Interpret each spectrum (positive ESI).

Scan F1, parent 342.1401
126.057,117 C6H8NO2+
138.056,112 C7H8NO2+
144.067,201 C6H10NO3+
156.066,157 C7H10NO3+
162.076,318 C6H12NO4+
174.077,300 C7H12NO4+
186.077,137 C8H12NO4+
228.087,154 C10H14NO5+
240.085,318 C11H14NO5+
270.095,136
288.109,429 C12H18NO7+ loss of 3 H2O
306.119,999 C12H20NO8+ loss of 2 H2O
307.121,136
324.129,253 C12H22NO9+ loss of H2O
What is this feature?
C12H24NO10+; most likely C12H23NO10 as [M+H]+. No structure assigned. tR 13 s.

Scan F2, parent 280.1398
72.082,99 C4H10N+
84.082,122 C5H10N+
112.040,84
114.092,146 C6H12NO+
130.087,87 C6H12NO2+
143.059,80
154.086,84 C8H12NO2+
161.068,180
196.098,86 C10H14NO3+ loss of CH8O4
198.113,329 C10H16NO3+ loss of CH6O4
216.124,999 C10H18NO4+ loss of CH2O2 + H2O
217.127,126
244.118,439 C11H18NO5+ loss of 2 H2O
262.129,254 C11H20NO6+ loss of H2O
What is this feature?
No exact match. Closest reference: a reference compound, CC(C)(C)C(N)C(=O)OCC(=O)C(O)C(O)C(O)CO ([M+H]+ 294.1547), shifted by -14.0157 (-CH2). That gives C11H21NO7 ([M+H]+). The link is tentative. tR 14 s.

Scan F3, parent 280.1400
84.082,117 C5H10N+
87.032,107
97.029,105 C5H5O2+
112.041,106
127.039,96
143.058,103
150.092,94 C9H12NO+
154.087,101 C8H12NO2+
161.068,164
198.114,335 C10H16NO3+ loss of CH6O4
216.123,999 C10H18NO4+ loss of CH2O2 + H2O
217.127,88
244.118,347 C11H18NO5+ loss of 2 H2O
262.130,239 C11H20NO6+ loss of H2O
Which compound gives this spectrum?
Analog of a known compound (CC(C)(C)C(N)C(=O)OCC(=O)C(O)C(O)C(O)CO); mass difference -14.0157, -CH2. Likely C11H21NO7, observed as [M+H]+. The scaffold is a hypothesis. tR 19 s.

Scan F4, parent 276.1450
86.097,198 C5H12N+
87.031,111
88.041,245
97.029,133 C5H5O2+
112.040,225 C5H6NO2+
128.108,161 C7H14NO+
138.055,130 C7H8NO2+
143.060,141
161.068,295
164.108,127 C10H14NO+
212.129,474 C11H18NO3+ loss of CH2O2 + H2O
213.131,99
230.139,999 C11H20NO4+ loss of CH2O2
258.136,291 C12H20NO5+ loss of H2O
What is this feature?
Ion formula C12H22NO6+; adduct and structure open. Likely class: Carboxylic acids and derivatives. tR 23 s.
Structure candidates for C12H23NO7 [M+H-H2O]+, most likely first: 0.18 CC(C)CC(NCC(=O)C(O)C(O)C(O)CO)C(=O)O; 0.16 CC(C)CC(NC(C=O)C(O)C(O)C(O)CO)C(=O)O; 0.66 something else

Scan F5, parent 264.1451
86.098,135 C5H12N+
87.032,139
98.097,77 C6H12N+
126.056,52 C6H8NO2+
128.107,136 C7H14NO+
131.058,314
144.066,55 C6H10NO3+
182.119,268 C10H16NO2+ loss of CH6O4
190.070,48 C7H12NO5+ loss of C4H10O
200.129,999 C10H18NO3+ loss of CH2O2 + H2O
201.133,102
218.140,47 C10H20NO4+ loss of CH2O2
228.123,199 C11H18NO4+ loss of 2 H2O
246.135,86 C11H20NO5+ loss of H2O
What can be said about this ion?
C11H22NO6+; most likely C11H21NO6 as [M+H]+. No structure assigned. Likely class: Carboxylic acids and derivatives. tR 23 s.
Structure candidates for C11H21NO6 [M+H]+, most likely first: 0.19 CC(C)CC(NCC(=O)C(O)C(O)CO)C(=O)O; 0.16 CC(C)CC(NCC1(O)OCC(O)C1O)C(=O)O (in silico); 0.65 something else

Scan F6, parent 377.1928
105.071,171 C8H9+
120.081,106 C8H10N+
149.060,57 C9H9O2+
150.092,188 C9H12NO+
180.105,60
184.098,87 C9H14NO3+
198.112,154 C10H16NO3+
199.093,71 C5H15N2O6+
199.112,86 C14H15O+
216.124,999 C10H18NO4+
217.128,129
293.149,350 C15H21N2O4+ loss of CH8O4
295.160,88
341.172,319 C16H25N2O6+ loss of 2 H2O
What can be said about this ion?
C16H29N2O8+; most likely C16H28N2O8 as [M+H]+. No structure assigned. Likely class: Carboxylic acids and derivatives. tR 30 s.
Structure candidates for C16H28N2O8 [M+H]+, most likely first: 0.14 CC(C)C(NCC(=O)C(O)C(O)C(O)CO)C(=O)N1CCCC1C(=O)O (in silico); 0.86 something else

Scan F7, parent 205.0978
115.055,145 C9H7+ loss of C2H6N2O2
117.058,130
117.071,109 C9H9+ loss of C2H4N2O2
118.066,999 C8H8N+ from *c1c[nH]c2ccccc12
130.065,141 C9H8N+ indolylmethyl (quinolinium)
132.081,222 C9H10N+ from *Cc1c[nH]c2ccccc12
142.066,147 C10H8N+ loss of CH5NO2
143.074,455
144.082,430 C10H10N+ loss of CH3NO2
146.061,873 C9H8NO+ loss of C2H5NO
147.064,126
159.092,203 C10H11N2+ tryptophan immonium
170.063,122
188.072,114 C11H10NO2+ loss of NH3
Best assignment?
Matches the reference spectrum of Tryptophan. Formula C11H12N2O2, ion [M+H]+, structure C(c1c[nH]c2ccccc12)C(N)C(=O)O. (Organoheterocyclic compounds / Indoles and derivatives). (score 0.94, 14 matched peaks). tR 57 s.

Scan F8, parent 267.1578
105.033,122 C7H5O+
114.068,37
122.074,24
137.093,23 C7H14NaO+
153.026,21
160.992,74
179.002,72
195.950,19
197.012,34
215.021,18
249.145,143 C13H22NaO3+ loss of H2O
250.155,57
265.141,37
267.157,999 C13H24NaO4+ precursor
Best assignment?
C13H24NaO4+; most likely C13H24O4 as [M+Na]+. No structure assigned. tR 204 s.
Structure candidates for C13H24O4 [M+Na]+, most likely first: 0.37 Brassylic acid, O=C(O)CCCCCCCCCCCC(=O)O; 0.63 something else

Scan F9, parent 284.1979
93.071,85 C7H9+
114.067,920 C4H8N3O+
122.073,259
125.096,99 C8H13O+
137.060,84 C8H9O2+
139.112,223 C9H15O+
150.068,121
163.124,150 C10H15N2+
206.166,706 C12H20N3+ loss of C2H6O3
224.174,119 C12H22N3O+ loss of C2H4O2
234.160,344 C13H20N3O+ loss of CH6O2
252.171,999 C13H22N3O2+ loss of CH4O
253.173,158
284.196,258 C14H26N3O3+ precursor
Annotation?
C14H26N3O3+; most likely C14H25N3O3 as [M+H]+. No structure assigned. tR 210 s.

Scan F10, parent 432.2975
121.102,28
136.063,999 C5H6N5+
137.063,92
141.128,16
235.115,15
414.279,21
415.273,24
432.297,275 C23H38N5O3+ precursor
What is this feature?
C23H38N5O3+; most likely C23H37N5O3 as [M+H]+. No structure assigned. tR 329 s.
Structure candidates for C23H37N5O3 [M+H]+, most likely first: 0.15 O=C(O)CCCCCCCCCCCCCCCCC(=O)Nc1ncnc2nc[nH]c12 (in silico); 0.85 something else

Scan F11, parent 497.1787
129.053,99 C4H10NaO3+
157.084,16
163.076,27 C10H11O2+
233.078,244 C11H14NaO4+
234.086,15
261.112,28
277.069,232
278.073,38
375.141,16
381.095,152 C19H18NaO7+
382.097,33
383.104,10
495.301,12
497.179,999 C25H30NaO9+ precursor
Which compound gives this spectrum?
C25H30NaO9+; most likely C25H30O9 as [M+Na]+. No structure assigned. Likely class: Benzene and substituted derivatives. tR 343 s.

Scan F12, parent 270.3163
102.127,51 C6H16N+
158.191,27
184.209,27
186.223,841 C12H28N+ loss of C6H12
187.226,96
268.269,28
270.315,999 C18H40N+ precursor
Which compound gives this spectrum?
Ion formula C18H40N+; adduct and structure open. Likely class: Organonitrogen compounds. tR 359 s.

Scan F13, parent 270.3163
100.114,6
102.130,32 C6H16N+
114.129,5
184.206,24 C12H26N+ loss of C6H14
185.211,5
186.223,316 C12H28N+ loss of C6H12
187.226,39
270.316,999 C18H40N+ precursor
Annotation?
Ion formula C18H40N+; adduct and structure open. Likely class: Organonitrogen compounds. tR 369 s.

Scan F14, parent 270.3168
102.129,59 C6H16N+
135.005,55
186.223,366 C12H28N+ loss of C6H12
187.225,57
270.316,999 C18H40N+ precursor
Which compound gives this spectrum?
Ion formula C18H40N+; adduct and structure open. Likely class: Organonitrogen compounds. tR 725 s.

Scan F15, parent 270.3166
102.130,71 C6H16N+
184.205,50 C12H26N+ loss of C6H14
186.222,442 C12H28N+ loss of C6H12
187.224,59
270.317,999 C18H40N+ precursor
Best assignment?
Ion formula C18H40N+; adduct and structure open. tR 727 s.

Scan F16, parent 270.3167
102.129,27 C6H16N+
148.092,13
158.188,10
184.206,25 C12H26N+ loss of C6H14
186.222,400 C12H28N+ loss of C6H12
187.224,42
254.246,35
256.265,11
268.203,10
270.317,999 C18H40N+ precursor
Identity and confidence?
Ion formula C18H40N+; adduct and structure open. tR 730 s.

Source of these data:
Source: Homo sapiens
MS platform: maXis
Preparation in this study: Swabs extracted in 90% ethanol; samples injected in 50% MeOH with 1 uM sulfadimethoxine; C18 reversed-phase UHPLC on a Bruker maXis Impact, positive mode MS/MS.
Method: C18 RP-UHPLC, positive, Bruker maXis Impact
Treatment: after probiotic supplement
Clinical group: pregnant
Material: vaginal swab
Title: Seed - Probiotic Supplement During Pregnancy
